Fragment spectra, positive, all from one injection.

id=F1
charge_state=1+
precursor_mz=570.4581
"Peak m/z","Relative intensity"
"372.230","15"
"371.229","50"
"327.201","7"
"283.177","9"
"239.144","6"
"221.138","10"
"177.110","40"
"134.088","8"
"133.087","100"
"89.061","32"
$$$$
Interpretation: C29H64NO9+; most likely C29H60O9 as [M+NH4]+. No structure assigned. Class: Organooxygen compounds. RT 8.1 min.
Ranked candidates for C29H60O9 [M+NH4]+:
CCCCCCCCCCCC(C)OCCOCCOCCOCCOCCOCCOCCOCCO 26%
CCCCCCCCCCCCCOCCOCCOCCOCCOCCOCCOCCOCCO 14%
CCCCCCCCCCC(CC)OCCOCCOCCOCCOCCOCCOCCOCCO (in silico) 4%
CCCCCCC(CCCCCC)OCCOCCOCCOCCOCCOCCOCCOCCO (in silico) 3%
something else 53%
Peak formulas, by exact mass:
371.229 C16H35O9+ loss of C13H29N
283.177 C12H27O7+
239.144 C17H19O+
221.138 C10H21O5+
133.087 C6H13O3+
89.061 C4H9O2+

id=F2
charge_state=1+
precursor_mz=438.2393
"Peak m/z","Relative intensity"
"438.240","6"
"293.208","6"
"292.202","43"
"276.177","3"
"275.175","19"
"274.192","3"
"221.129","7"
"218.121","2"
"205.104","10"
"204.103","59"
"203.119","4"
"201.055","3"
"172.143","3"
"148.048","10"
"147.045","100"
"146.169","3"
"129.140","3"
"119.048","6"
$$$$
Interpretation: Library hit: Dicoumaroyl Spermidine; C25H31N3O4; [M+H]+; C(=Cc1ccc(O)cc1)C(=O)NCCCNCCCCNC(=O)C=Cc1ccc(O)cc1. RT 3.7 min.
Peak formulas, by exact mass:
438.240 C25H32N3O4+ (precursor)
274.192 C16H24N3O+ loss of C9H8O3
221.129 C12H17N2O2+ (piece *NCCCNC(=O)C=Cc1ccc(O)cc1)
204.103 C12H14NO2+ (piece *CCCNC(=O)C=Cc1ccc(O)cc1)
203.119 C12H15N2O+
147.045 C9H7O2+ coumaroyl acylium
129.140 C7H17N2+

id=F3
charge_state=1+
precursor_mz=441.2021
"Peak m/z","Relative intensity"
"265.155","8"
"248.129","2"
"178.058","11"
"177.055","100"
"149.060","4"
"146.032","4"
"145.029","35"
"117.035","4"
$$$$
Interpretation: [M+H]+ of Diferuloyl putrescine (C24H28N2O6); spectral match. c1c(C=CC(=O)NCCCCNC(=O)C=Cc2ccc(O)c(OC)c2)ccc(O)c1OC Regioisomers cannot be ruled out by MS2. RT 4.6 min.
Peak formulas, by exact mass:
248.129 C14H18NO3+ (piece *CCCCNC(=O)C=Cc1ccc(O)c(OC)c1)
177.055 C10H9O3+ feruloyl acylium
149.060 C9H9O2+ (piece *C=Cc1ccc(O)c(OC)c1)
145.029 C9H5O2+
117.035 C8H5O+

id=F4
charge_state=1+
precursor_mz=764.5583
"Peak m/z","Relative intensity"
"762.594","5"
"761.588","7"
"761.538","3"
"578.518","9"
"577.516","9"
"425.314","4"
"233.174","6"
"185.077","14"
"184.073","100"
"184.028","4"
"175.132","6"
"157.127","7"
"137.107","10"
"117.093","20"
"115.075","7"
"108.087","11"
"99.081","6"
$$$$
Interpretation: [M+H]+ of PC O-36:6, C44H78NO7P (rule-based lipid annotation). RT 10.1 min.
Peak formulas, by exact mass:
578.518 C36H68NO4+ loss of C8H11O3P
184.073 C9H12O4+•
115.075 C6H11O2+
99.081 C6H11O+

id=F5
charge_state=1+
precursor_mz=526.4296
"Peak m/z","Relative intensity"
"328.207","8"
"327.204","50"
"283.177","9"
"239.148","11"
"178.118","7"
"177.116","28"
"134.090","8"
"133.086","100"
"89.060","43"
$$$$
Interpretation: The ion is C27H60NO8+. RT 8.1 min.
Peak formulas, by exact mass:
327.204 C14H31O8+ loss of C13H29N
283.177 C12H27O7+
177.116 C11H15NO+•

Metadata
Source given for the study: food fermentation metagenome
Acquired on: maXis
Preparation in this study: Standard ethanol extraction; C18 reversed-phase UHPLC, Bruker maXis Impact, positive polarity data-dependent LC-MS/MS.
Extract: ethanol
Method: maXis Impact, C18 RP-UHPLC, positive mode LC-MS/MS
Study: GFOP - Food - Plate4 fermented
